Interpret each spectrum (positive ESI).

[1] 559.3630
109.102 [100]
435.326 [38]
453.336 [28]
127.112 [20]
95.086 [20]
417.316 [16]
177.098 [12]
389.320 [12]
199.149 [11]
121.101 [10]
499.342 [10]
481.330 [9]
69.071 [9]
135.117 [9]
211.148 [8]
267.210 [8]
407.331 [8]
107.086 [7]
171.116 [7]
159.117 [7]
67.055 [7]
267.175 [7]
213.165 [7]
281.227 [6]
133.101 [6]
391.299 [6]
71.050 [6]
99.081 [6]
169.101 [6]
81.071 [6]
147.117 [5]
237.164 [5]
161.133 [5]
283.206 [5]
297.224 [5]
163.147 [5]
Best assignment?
Ion formula C33H51O7+; adduct and structure open. Retention time: 5.4 min.
Annotated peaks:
- 499.342 C31H47O5+ (C2H4O2 lost)
- 481.330 C31H45O4+ (C2H6O3 lost)
- 453.336 C30H45O3+
- 435.326 C30H43O2+
- 417.316 C30H41O+
- 407.331 C29H43O+
- 391.299 C28H39O+
- 389.320 C29H41+
- 283.206 C20H27O+
- 281.227 C21H29+
- 267.175 C19H23O+
- 237.164 C18H21+
- 213.165 C16H21+
- 211.148 C16H19+
- 199.149 C15H19+
- 169.101 C13H13+
- 161.133 C12H17+
- 159.117 C12H15+
- 147.117 C11H15+
- 135.117 C10H15+
- 127.112 C8H15O+
- 121.101 C9H13+
- 109.102 C8H13+
- 107.086 C8H11+
- 99.081 C6H11O+
- 95.086 C7H11+
- 81.071 C6H9+
- 71.050 C4H7O+
- 69.071 C5H9+
- 67.055 C5H7+

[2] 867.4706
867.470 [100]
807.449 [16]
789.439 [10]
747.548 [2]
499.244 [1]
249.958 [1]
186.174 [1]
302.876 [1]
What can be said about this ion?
Unknown. Retention time: 5.4 min.

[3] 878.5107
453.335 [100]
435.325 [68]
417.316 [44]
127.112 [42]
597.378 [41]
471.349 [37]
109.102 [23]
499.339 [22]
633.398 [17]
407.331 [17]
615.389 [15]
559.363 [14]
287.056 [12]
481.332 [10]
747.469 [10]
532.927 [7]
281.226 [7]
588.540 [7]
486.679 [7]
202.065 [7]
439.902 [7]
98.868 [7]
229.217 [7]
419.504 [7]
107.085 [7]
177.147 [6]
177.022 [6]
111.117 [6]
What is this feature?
Ion formula C43H76NO17+; adduct and structure open. Retention time: 5.4 min.
Annotated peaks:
- 747.469 C42H67O11+
- 588.540 C38H70NO3+
- 481.332 C31H45O4+
- 471.349 C30H47O4+
- 453.335 C30H45O3+
- 435.325 C30H43O2+
- 417.316 C30H41O+
- 407.331 C29H43O+
- 287.056 C15H11O6+
- 281.226 C21H29+
- 229.217 C14H29O2+
- 202.065 C15H8N+
- 127.112 C8H15O+
- 111.117 C8H15+
- 109.102 C8H13+
- 107.085 C8H11+

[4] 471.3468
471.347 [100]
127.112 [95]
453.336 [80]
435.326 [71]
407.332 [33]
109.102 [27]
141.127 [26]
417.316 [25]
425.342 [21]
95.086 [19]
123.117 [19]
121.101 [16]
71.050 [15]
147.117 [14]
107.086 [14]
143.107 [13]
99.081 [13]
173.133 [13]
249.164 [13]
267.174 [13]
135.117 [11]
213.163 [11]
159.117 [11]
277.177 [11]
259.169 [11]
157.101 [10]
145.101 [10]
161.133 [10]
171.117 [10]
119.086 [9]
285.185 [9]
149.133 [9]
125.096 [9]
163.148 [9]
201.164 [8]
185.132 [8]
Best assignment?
Ion formula C30H47O4+; adduct and structure open. Retention time: 5.4 min.
Annotated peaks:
- 471.347 precursor
- 453.336 C30H45O3+ (H2O lost)
- 435.326 C30H43O2+ (2 H2O lost)
- 425.342 C29H45O2+ (CH2O2 lost)
- 417.316 C30H41O+ (3 H2O lost)
- 407.332 C29H43O+ (CH2O2 + H2O lost)
- 285.185 C19H25O2+
- 267.174 C19H23O+
- 259.169 C17H23O2+
- 249.164 C19H21+
- 213.163 C16H21+
- 201.164 C15H21+
- 185.132 C14H17+
- 173.133 C13H17+
- 171.117 C13H15+
- 163.148 C12H19+
- 161.133 C12H17+
- 159.117 C12H15+
- 157.101 C12H13+
- 149.133 C11H17+
- 147.117 C11H15+
- 145.101 C11H13+
- 143.107 C8H15O2+
- 141.127 C9H17O+
- 135.117 C10H15+
- 127.112 C8H15O+
- 125.096 C8H13O+
- 121.101 C9H13+
- 119.086 C9H11+
- 109.102 C8H13+
- 107.086 C8H11+
- 99.081 C6H11O+
- 95.086 C7H11+
- 71.050 C4H7O+

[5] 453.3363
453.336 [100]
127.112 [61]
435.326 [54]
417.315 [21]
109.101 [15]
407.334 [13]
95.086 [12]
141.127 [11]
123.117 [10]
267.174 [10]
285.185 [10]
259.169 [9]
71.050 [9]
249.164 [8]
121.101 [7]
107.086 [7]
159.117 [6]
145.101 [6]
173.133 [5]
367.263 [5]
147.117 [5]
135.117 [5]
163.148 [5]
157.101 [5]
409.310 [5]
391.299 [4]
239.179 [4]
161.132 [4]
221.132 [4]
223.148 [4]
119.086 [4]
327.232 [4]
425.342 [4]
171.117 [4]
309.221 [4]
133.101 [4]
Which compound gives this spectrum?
Ion formula C30H45O3+; adduct and structure open. Possibly formed in the source. Retention time: 5.4 min.
Annotated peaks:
- 453.336 precursor
- 435.326 C30H43O2+ (H2O lost)
- 425.342 C29H45O2+ (CO lost)
- 417.315 C30H41O+ (2 H2O lost)
- 409.310 C28H41O2+ (C2H4O lost)
- 407.334 C29H43O+ (CH2O2 lost)
- 391.299 C28H39O+ (C2H6O2 lost)
- 367.263 C25H35O2+ (C5H10O lost)
- 327.232 C22H31O2+
- 309.221 C22H29O+
- 285.185 C19H25O2+
- 267.174 C19H23O+
- 259.169 C17H23O2+
- 249.164 C19H21+
- 239.179 C18H23+
- 223.148 C17H19+
- 221.132 C17H17+
- 173.133 C13H17+
- 171.117 C13H15+
- 163.148 C12H19+
- 161.132 C12H17+
- 159.117 C12H15+
- 157.101 C12H13+
- 147.117 C11H15+
- 145.101 C11H13+
- 141.127 C9H17O+
- 135.117 C10H15+
- 133.101 C10H13+
- 127.112 C8H15O+
- 121.101 C9H13+
- 119.086 C9H11+
- 109.101 C8H13+
- 107.086 C8H11+
- 95.086 C7H11+
- 71.050 C4H7O+

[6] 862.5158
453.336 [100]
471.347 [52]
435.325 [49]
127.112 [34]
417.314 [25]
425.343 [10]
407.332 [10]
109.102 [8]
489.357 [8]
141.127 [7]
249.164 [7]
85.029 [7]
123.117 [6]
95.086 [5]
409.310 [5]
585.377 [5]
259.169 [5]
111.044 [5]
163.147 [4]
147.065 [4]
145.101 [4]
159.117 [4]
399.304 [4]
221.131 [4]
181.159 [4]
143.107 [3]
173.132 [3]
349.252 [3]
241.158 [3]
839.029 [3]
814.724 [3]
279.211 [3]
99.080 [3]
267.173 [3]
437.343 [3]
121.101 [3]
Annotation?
Likely formula C43H72O16 ([M+NH4]+, ion C43H76NO16+). Retention time: 5.4 min.
Annotated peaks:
- 489.357 C30H49O5+
- 471.347 C30H47O4+
- 453.336 C30H45O3+
- 435.325 C30H43O2+
- 425.343 C29H45O2+
- 417.314 C30H41O+
- 409.310 C28H41O2+
- 407.332 C29H43O+
- 259.169 C17H23O2+
- 249.164 C19H21+
- 147.065 C6H11O4+
- 141.127 C9H17O+
- 127.112 C8H15O+
- 111.044 C6H7O2+
- 109.102 C8H13+
- 95.086 C7H11+
- 85.029 C4H5O2+

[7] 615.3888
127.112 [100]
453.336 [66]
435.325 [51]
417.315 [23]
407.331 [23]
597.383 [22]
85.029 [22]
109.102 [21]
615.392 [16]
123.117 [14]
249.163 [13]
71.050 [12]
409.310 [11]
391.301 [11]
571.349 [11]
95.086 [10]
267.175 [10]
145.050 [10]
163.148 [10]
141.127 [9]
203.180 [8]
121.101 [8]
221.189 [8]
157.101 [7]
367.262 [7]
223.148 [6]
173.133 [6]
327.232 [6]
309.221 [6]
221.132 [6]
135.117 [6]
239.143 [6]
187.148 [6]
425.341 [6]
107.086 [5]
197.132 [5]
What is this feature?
Ion formula C36H55O8+; adduct and structure open. Retention time: 5.4 min.
Annotated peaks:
- 615.392 precursor
- 453.336 C30H45O3+
- 435.325 C30H43O2+
- 425.341 C29H45O2+
- 417.315 C30H41O+
- 409.310 C28H41O2+
- 407.331 C29H43O+
- 391.301 C28H39O+
- 367.262 C25H35O2+
- 327.232 C22H31O2+
- 309.221 C22H29O+
- 267.175 C19H23O+
- 249.163 C19H21+
- 239.143 C17H19O+
- 223.148 C17H19+
- 221.132 C17H17+
- 203.180 C15H23+
- 197.132 C15H17+
- 187.148 C14H19+
- 173.133 C13H17+
- 163.148 C12H19+
- 157.101 C12H13+
- 145.050 C6H9O4+
- 141.127 C9H17O+
- 135.117 C10H15+
- 127.112 C8H15O+
- 121.101 C9H13+
- 109.102 C8H13+
- 107.086 C8H11+
- 95.086 C7H11+
- 85.029 C4H5O2+
- 71.050 C4H7O+

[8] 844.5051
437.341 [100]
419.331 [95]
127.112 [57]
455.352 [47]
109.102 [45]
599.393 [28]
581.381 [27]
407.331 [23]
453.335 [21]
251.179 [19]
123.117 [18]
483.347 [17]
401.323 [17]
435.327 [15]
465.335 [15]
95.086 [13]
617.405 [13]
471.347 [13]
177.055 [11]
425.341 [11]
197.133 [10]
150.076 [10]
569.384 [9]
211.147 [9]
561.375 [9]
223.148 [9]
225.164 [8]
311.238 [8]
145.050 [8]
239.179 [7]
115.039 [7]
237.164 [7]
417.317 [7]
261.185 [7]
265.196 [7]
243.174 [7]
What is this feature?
Ion formula C43H74NO15+; adduct and structure open. Retention time: 5.4 min.
Annotated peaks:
- 617.405 C36H57O8+
- 483.347 C31H47O4+
- 471.347 C30H47O4+
- 455.352 C30H47O3+
- 437.341 C30H45O2+
- 435.327 C30H43O2+
- 425.341 C29H45O2+
- 419.331 C30H43O+
- 417.317 C30H41O+
- 407.331 C29H43O+
- 401.323 C30H41+
- 311.238 C22H31O+
- 265.196 C20H25+
- 261.185 C17H25O2+
- 251.179 C19H23+
- 243.174 C17H23O+
- 239.179 C18H23+
- 237.164 C18H21+
- 225.164 C17H21+
- 223.148 C17H19+
- 197.133 C15H17+
- 177.055 C10H9O3+
- 150.076 C5H12NO4+
- 145.050 C6H9O4+
- 127.112 C8H15O+
- 115.039 C5H7O3+
- 109.102 C8H13+
- 95.086 C7H11+

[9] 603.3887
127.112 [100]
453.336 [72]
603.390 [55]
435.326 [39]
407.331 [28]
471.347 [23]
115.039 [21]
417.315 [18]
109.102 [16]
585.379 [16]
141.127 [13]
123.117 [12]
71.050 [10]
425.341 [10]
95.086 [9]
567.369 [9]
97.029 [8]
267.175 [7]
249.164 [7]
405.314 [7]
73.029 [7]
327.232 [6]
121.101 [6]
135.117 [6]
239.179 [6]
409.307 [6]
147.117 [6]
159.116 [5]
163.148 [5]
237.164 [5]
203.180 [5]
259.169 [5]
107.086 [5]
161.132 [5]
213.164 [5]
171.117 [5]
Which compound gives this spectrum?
Ion formula C35H55O8+; adduct and structure open. Retention time: 5.4 min.
Annotated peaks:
- 603.390 precursor
- 585.379 C35H53O7+ (H2O lost)
- 567.369 C35H51O6+ (2 H2O lost)
- 471.347 C30H47O4+
- 453.336 C30H45O3+
- 435.326 C30H43O2+
- 425.341 C29H45O2+
- 407.331 C29H43O+
- 327.232 C22H31O2+
- 267.175 C19H23O+
- 259.169 C17H23O2+
- 249.164 C19H21+
- 237.164 C18H21+
- 213.164 C16H21+
- 203.180 C15H23+
- 171.117 C13H15+
- 163.148 C12H19+
- 161.132 C12H17+
- 159.116 C12H15+
- 147.117 C11H15+
- 141.127 C9H17O+
- 135.117 C10H15+
- 127.112 C8H15O+
- 121.101 C9H13+
- 115.039 C5H7O3+
- 109.102 C8H13+
- 107.086 C8H11+
- 97.029 C5H5O2+
- 95.086 C7H11+
- 73.029 C3H5O2+
- 71.050 C4H7O+

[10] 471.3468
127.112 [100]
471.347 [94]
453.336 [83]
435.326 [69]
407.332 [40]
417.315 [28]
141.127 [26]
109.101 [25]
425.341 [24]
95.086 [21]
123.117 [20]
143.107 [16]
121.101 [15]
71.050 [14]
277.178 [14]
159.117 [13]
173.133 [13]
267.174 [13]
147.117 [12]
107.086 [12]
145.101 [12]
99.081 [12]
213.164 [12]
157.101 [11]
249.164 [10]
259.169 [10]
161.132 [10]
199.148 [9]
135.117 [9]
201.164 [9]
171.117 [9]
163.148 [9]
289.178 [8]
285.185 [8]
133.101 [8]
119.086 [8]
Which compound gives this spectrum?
Ion formula C30H47O4+; adduct and structure open. Retention time: 5.4 min.
Annotated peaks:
- 471.347 precursor
- 453.336 C30H45O3+ (H2O lost)
- 435.326 C30H43O2+ (2 H2O lost)
- 425.341 C29H45O2+ (CH2O2 lost)
- 417.315 C30H41O+ (3 H2O lost)
- 407.332 C29H43O+ (CH2O2 + H2O lost)
- 285.185 C19H25O2+
- 267.174 C19H23O+
- 259.169 C17H23O2+
- 249.164 C19H21+
- 213.164 C16H21+
- 201.164 C15H21+
- 199.148 C15H19+
- 173.133 C13H17+
- 171.117 C13H15+
- 163.148 C12H19+
- 161.132 C12H17+
- 159.117 C12H15+
- 157.101 C12H13+
- 147.117 C11H15+
- 145.101 C11H13+
- 143.107 C8H15O2+
- 141.127 C9H17O+
- 135.117 C10H15+
- 133.101 C10H13+
- 127.112 C8H15O+
- 121.101 C9H13+
- 119.086 C9H11+
- 109.101 C8H13+
- 107.086 C8H11+
- 99.081 C6H11O+
- 95.086 C7H11+
- 71.050 C4H7O+

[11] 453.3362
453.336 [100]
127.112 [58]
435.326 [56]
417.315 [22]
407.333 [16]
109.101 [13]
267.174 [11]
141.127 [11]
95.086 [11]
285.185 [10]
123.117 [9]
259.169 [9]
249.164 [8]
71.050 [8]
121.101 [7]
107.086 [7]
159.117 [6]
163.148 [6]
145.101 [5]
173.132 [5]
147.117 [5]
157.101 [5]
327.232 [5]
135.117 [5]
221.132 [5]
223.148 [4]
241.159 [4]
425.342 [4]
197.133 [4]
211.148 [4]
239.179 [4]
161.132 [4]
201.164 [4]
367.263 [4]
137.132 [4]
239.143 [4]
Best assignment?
Ion formula C30H45O3+; adduct and structure open. Possibly formed in the source. Retention time: 5.4 min.
Annotated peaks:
- 453.336 precursor
- 435.326 C30H43O2+ (H2O lost)
- 425.342 C29H45O2+ (CO lost)
- 417.315 C30H41O+ (2 H2O lost)
- 407.333 C29H43O+ (CH2O2 lost)
- 367.263 C25H35O2+ (C5H10O lost)
- 327.232 C22H31O2+
- 285.185 C19H25O2+
- 267.174 C19H23O+
- 259.169 C17H23O2+
- 249.164 C19H21+
- 241.159 C17H21O+
- 239.179 C18H23+
- 239.143 C17H19O+
- 223.148 C17H19+
- 221.132 C17H17+
- 211.148 C16H19+
- 201.164 C15H21+
- 197.133 C15H17+
- 173.132 C13H17+
- 163.148 C12H19+
- 161.132 C12H17+
- 159.117 C12H15+
- 157.101 C12H13+
- 147.117 C11H15+
- 145.101 C11H13+
- 141.127 C9H17O+
- 137.132 C10H17+
- 135.117 C10H15+
- 127.112 C8H15O+
- 121.101 C9H13+
- 109.101 C8H13+
- 107.086 C8H11+
- 95.086 C7H11+
- 71.050 C4H7O+

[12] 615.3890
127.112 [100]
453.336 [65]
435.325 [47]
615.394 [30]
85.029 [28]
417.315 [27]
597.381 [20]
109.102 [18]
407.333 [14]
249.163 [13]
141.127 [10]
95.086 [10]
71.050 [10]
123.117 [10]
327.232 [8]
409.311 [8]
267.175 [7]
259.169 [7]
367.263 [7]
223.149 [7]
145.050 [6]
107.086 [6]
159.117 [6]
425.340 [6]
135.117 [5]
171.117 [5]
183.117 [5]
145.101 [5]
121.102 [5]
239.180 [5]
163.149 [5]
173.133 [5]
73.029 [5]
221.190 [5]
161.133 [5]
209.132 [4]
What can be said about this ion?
Ion formula C36H55O8+; adduct and structure open. Retention time: 5.5 min.
Annotated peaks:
- 615.394 precursor
- 597.381 C36H53O7+ (H2O lost)
- 453.336 C30H45O3+
- 435.325 C30H43O2+
- 425.340 C29H45O2+
- 417.315 C30H41O+
- 409.311 C28H41O2+
- 407.333 C29H43O+
- 367.263 C25H35O2+
- 327.232 C22H31O2+
- 267.175 C19H23O+
- 259.169 C17H23O2+
- 249.163 C19H21+
- 239.180 C18H23+
- 223.149 C17H19+
- 221.190 C15H25O+
- 209.132 C16H17+
- 183.117 C14H15+
- 173.133 C13H17+
- 171.117 C13H15+
- 163.149 C12H19+
- 161.133 C12H17+
- 159.117 C12H15+
- 145.101 C11H13+
- 145.050 C6H9O4+
- 141.127 C9H17O+
- 135.117 C10H15+
- 127.112 C8H15O+
- 121.102 C9H13+
- 109.102 C8H13+
- 107.086 C8H11+
- 95.086 C7H11+
- 85.029 C4H5O2+
- 73.029 C3H5O2+
- 71.050 C4H7O+

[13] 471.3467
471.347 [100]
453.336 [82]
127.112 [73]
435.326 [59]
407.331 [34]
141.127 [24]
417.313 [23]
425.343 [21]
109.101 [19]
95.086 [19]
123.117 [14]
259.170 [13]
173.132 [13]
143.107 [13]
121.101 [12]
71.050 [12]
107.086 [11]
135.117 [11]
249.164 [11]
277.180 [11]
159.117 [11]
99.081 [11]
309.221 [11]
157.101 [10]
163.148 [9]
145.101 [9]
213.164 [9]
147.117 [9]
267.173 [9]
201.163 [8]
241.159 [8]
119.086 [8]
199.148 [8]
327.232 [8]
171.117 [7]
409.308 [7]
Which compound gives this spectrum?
Ion formula C30H47O4+; adduct and structure open. Retention time: 5.5 min.
Annotated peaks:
- 471.347 precursor
- 453.336 C30H45O3+ (H2O lost)
- 435.326 C30H43O2+ (2 H2O lost)
- 425.343 C29H45O2+ (CH2O2 lost)
- 407.331 C29H43O+ (CH2O2 + H2O lost)
- 327.232 C22H31O2+
- 309.221 C22H29O+
- 277.180 C17H25O3+
- 259.170 C17H23O2+
- 249.164 C19H21+
- 241.159 C17H21O+
- 213.164 C16H21+
- 199.148 C15H19+
- 173.132 C13H17+
- 171.117 C13H15+
- 163.148 C12H19+
- 159.117 C12H15+
- 157.101 C12H13+
- 147.117 C11H15+
- 145.101 C11H13+
- 143.107 C8H15O2+
- 141.127 C9H17O+
- 135.117 C10H15+
- 127.112 C8H15O+
- 121.101 C9H13+
- 119.086 C9H11+
- 109.101 C8H13+
- 107.086 C8H11+
- 99.081 C6H11O+
- 95.086 C7H11+
- 71.050 C4H7O+

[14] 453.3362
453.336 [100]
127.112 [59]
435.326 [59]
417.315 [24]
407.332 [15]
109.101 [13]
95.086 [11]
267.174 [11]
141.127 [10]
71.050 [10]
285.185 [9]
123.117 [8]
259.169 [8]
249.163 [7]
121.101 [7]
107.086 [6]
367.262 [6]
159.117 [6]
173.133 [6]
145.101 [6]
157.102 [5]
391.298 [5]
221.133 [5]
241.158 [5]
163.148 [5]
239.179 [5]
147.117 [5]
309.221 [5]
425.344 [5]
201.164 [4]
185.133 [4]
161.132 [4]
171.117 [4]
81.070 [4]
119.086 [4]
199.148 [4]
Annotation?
Ion formula C30H45O3+; adduct and structure open. Likely class: Steroids and steroid derivatives. Possibly formed in the source. Retention time: 5.5 min.
Annotated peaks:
- 453.336 precursor
- 435.326 C30H43O2+ (H2O lost)
- 425.344 C29H45O2+ (CO lost)
- 417.315 C30H41O+ (2 H2O lost)
- 407.332 C29H43O+ (CH2O2 lost)
- 367.262 C25H35O2+ (C5H10O lost)
- 309.221 C22H29O+
- 285.185 C19H25O2+
- 267.174 C19H23O+
- 259.169 C17H23O2+
- 249.163 C19H21+
- 221.133 C17H17+
- 201.164 C15H21+
- 199.148 C15H19+
- 185.133 C14H17+
- 173.133 C13H17+
- 171.117 C13H15+
- 163.148 C12H19+
- 161.132 C12H17+
- 159.117 C12H15+
- 157.102 C12H13+
- 147.117 C11H15+
- 145.101 C11H13+
- 141.127 C9H17O+
- 127.112 C8H15O+
- 121.101 C9H13+
- 119.086 C9H11+
- 109.101 C8H13+
- 107.086 C8H11+
- 95.086 C7H11+
- 81.070 C6H9+
- 71.050 C4H7O+

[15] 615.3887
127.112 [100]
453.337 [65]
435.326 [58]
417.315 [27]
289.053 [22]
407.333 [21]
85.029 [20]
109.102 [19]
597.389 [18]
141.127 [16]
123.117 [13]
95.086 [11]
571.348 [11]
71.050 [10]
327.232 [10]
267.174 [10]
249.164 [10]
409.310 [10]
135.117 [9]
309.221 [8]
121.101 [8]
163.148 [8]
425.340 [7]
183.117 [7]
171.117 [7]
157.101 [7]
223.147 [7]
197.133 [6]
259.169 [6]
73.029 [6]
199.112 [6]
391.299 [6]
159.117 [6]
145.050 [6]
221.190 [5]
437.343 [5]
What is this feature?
Ion formula C36H55O8+; adduct and structure open. Retention time: 5.5 min.
Annotated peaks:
- 453.337 C30H45O3+
- 437.343 C30H45O2+
- 435.326 C30H43O2+
- 425.340 C29H45O2+
- 417.315 C30H41O+
- 409.310 C28H41O2+
- 407.333 C29H43O+
- 391.299 C28H39O+
- 327.232 C22H31O2+
- 309.221 C22H29O+
- 267.174 C19H23O+
- 259.169 C17H23O2+
- 249.164 C19H21+
- 221.190 C15H25O+
- 199.112 C14H15O+
- 197.133 C15H17+
- 183.117 C14H15+
- 171.117 C13H15+
- 163.148 C12H19+
- 159.117 C12H15+
- 157.101 C12H13+
- 145.050 C6H9O4+
- 141.127 C9H17O+
- 135.117 C10H15+
- 127.112 C8H15O+
- 121.101 C9H13+
- 109.102 C8H13+
- 95.086 C7H11+
- 85.029 C4H5O2+
- 73.029 C3H5O2+
- 71.050 C4H7O+

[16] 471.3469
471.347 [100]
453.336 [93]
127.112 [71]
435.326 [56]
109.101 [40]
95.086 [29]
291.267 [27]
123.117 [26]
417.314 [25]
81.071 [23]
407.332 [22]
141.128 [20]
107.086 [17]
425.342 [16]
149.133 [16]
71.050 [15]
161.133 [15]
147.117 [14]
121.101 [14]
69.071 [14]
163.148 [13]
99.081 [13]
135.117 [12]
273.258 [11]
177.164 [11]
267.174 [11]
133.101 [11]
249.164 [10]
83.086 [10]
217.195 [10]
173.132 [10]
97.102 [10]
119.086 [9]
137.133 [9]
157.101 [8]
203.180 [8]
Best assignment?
Ion formula C30H47O4+; adduct and structure open. Retention time: 5.5 min.
Annotated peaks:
- 471.347 precursor
- 453.336 C30H45O3+ (H2O lost)
- 435.326 C30H43O2+ (2 H2O lost)
- 425.342 C29H45O2+ (CH2O2 lost)
- 407.332 C29H43O+ (CH2O2 + H2O lost)
- 273.258 C20H33+
- 267.174 C19H23O+
- 249.164 C19H21+
- 217.195 C16H25+
- 203.180 C15H23+
- 177.164 C13H21+
- 173.132 C13H17+
- 163.148 C12H19+
- 161.133 C12H17+
- 157.101 C12H13+
- 149.133 C11H17+
- 147.117 C11H15+
- 141.128 C9H17O+
- 137.133 C10H17+
- 135.117 C10H15+
- 133.101 C10H13+
- 127.112 C8H15O+
- 121.101 C9H13+
- 119.086 C9H11+
- 109.101 C8H13+
- 107.086 C8H11+
- 99.081 C6H11O+
- 97.102 C7H13+
- 95.086 C7H11+
- 83.086 C6H11+
- 81.071 C6H9+
- 71.050 C4H7O+
- 69.071 C5H9+

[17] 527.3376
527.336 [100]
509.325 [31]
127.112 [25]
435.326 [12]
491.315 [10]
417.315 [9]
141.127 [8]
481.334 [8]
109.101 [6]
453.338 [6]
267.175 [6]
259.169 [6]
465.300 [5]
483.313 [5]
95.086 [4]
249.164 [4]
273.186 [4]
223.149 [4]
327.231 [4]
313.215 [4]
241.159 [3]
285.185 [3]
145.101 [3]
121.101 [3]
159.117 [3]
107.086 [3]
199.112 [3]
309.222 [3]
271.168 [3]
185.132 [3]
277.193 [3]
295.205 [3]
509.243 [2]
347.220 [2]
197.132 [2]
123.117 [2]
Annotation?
Ion formula C32H47O6+; adduct and structure open. Retention time: 5.5 min.
Annotated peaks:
- 527.336 precursor
- 509.325 C32H45O5+ (H2O lost)
- 491.315 C32H43O4+ (2 H2O lost)
- 483.313 C30H43O5+ (C2H4O lost)
- 481.334 C31H45O4+ (CH2O2 lost)
- 465.300 C30H41O4+ (C2H6O2 lost)
- 453.338 C30H45O3+ (C2H2O3 lost)
- 435.326 C30H43O2+ (C2H4O4 lost)
- 417.315 C30H41O+
- 327.231 C22H31O2+
- 313.215 C21H29O2+
- 309.222 C22H29O+
- 285.185 C19H25O2+
- 273.186 C18H25O2+
- 267.175 C19H23O+
- 259.169 C17H23O2+
- 249.164 C19H21+
- 241.159 C17H21O+
- 223.149 C17H19+
- 199.112 C14H15O+
- 197.132 C15H17+
- 185.132 C14H17+
- 159.117 C12H15+
- 145.101 C11H13+
- 141.127 C9H17O+
- 127.112 C8H15O+
- 121.101 C9H13+
- 109.101 C8H13+
- 107.086 C8H11+
- 95.086 C7H11+

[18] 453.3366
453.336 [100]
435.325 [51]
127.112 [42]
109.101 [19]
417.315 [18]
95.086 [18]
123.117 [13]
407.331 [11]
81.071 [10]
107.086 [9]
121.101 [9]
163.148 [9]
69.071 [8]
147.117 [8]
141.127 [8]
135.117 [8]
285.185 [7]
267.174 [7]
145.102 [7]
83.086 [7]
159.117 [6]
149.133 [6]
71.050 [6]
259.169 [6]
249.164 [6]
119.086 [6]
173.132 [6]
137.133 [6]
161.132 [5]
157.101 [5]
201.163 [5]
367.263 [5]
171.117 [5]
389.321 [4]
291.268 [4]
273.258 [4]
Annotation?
Ion formula C30H45O3+; adduct and structure open. Retention time: 5.5 min.
Annotated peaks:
- 453.336 precursor
- 435.325 C30H43O2+ (H2O lost)
- 417.315 C30H41O+ (2 H2O lost)
- 407.331 C29H43O+ (CH2O2 lost)
- 389.321 C29H41+ (CH2O2 + H2O lost)
- 367.263 C25H35O2+ (C5H10O lost)
- 291.268 C20H35O+
- 285.185 C19H25O2+
- 273.258 C20H33+
- 267.174 C19H23O+
- 259.169 C17H23O2+
- 249.164 C19H21+
- 201.163 C15H21+
- 173.132 C13H17+
- 171.117 C13H15+
- 163.148 C12H19+
- 161.132 C12H17+
- 159.117 C12H15+
- 157.101 C12H13+
- 149.133 C11H17+
- 147.117 C11H15+
- 145.102 C11H13+
- 141.127 C9H17O+
- 137.133 C10H17+
- 135.117 C10H15+
- 127.112 C8H15O+
- 121.101 C9H13+
- 119.086 C9H11+
- 109.101 C8H13+
- 107.086 C8H11+
- 95.086 C7H11+
- 83.086 C6H11+
- 81.071 C6H9+
- 71.050 C4H7O+
- 69.071 C5H9+

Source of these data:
Organism or sample type: Astragalus canadensis
MS platform: Orbitrap Fusion
Study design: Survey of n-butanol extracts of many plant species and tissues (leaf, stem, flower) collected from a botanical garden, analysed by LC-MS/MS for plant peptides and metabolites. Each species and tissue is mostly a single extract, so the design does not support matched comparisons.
Setting: botanical garden, adult live plants
Title: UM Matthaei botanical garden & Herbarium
